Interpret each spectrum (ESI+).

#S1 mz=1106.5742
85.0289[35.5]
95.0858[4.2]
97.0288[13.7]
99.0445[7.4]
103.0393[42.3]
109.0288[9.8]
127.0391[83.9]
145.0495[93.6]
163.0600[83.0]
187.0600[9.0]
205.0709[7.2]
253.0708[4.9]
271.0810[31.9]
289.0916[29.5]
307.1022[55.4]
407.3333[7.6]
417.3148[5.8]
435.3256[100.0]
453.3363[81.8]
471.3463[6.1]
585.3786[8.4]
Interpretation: C53H88NO23+; most likely C53H84O23 as [M+NH4]+. No structure assigned. Class: Prenol lipids. Confidence 0.97. It comes off at 5.2 min.
Peaks: 85.0289: C4H5O2+; 95.0858: C7H11+; 97.0288: C5H5O2+; 99.0445: C5H7O2+; 103.0393: C4H7O3+; 109.0288: C6H5O2+; 145.0495: C6H9O4+; 163.0600: C6H11O5+; 187.0600: C8H11O5+; 205.0709: C8H13O6+; 253.0708: C12H13O6+; 271.0810: C12H15O7+; 289.0916: C12H17O8+; 307.1022: C12H19O9+; 407.3333: C29H43O+; 417.3148: C30H41O+; 435.3256: C30H43O2+; 453.3363: C30H45O3+; 471.3463: C30H47O4+

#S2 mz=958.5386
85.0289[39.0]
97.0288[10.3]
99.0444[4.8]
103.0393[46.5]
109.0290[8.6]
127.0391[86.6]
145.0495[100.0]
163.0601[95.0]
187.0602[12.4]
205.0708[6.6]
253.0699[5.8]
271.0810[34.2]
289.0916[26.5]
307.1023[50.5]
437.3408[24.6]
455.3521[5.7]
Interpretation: C48H80NO18+; most likely C48H76O18 as [M+NH4]+. No structure assigned. Confidence 0.97. It comes off at 5.2 min.
Peaks: 85.0289: C4H5O2+; 97.0288: C5H5O2+; 99.0444: C5H7O2+; 103.0393: C4H7O3+; 109.0290: C6H5O2+; 145.0495: C6H9O4+; 163.0601: C6H11O5+; 187.0602: C8H11O5+; 205.0708: C8H13O6+; 253.0699: C12H13O6+; 271.0810: C12H15O7+; 289.0916: C12H17O8+; 307.1023: C12H19O9+; 437.3408: C30H45O2+; 455.3521: C30H47O3+

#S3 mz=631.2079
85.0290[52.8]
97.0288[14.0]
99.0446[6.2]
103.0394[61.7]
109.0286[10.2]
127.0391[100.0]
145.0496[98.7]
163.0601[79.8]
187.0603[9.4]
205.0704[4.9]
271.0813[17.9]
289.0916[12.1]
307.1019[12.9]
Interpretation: The ion is C24H39O19+. Confidence 0.99. It comes off at 5.2 min.
Peaks: 85.0290: C4H5O2+; 97.0288: C5H5O2+; 99.0446: C5H7O2+; 103.0394: C4H7O3+; 109.0286: C6H5O2+; 145.0496: C6H9O4+; 163.0601: C6H11O5+; 187.0603: C8H11O5+; 205.0704: C8H13O6+; 271.0813: C12H15O7+; 289.0916: C12H17O8+; 307.1019: C12H19O9+

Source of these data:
Organism or sample type: Ananas comosus
Mass spectrometer: Orbitrap Fusion
Run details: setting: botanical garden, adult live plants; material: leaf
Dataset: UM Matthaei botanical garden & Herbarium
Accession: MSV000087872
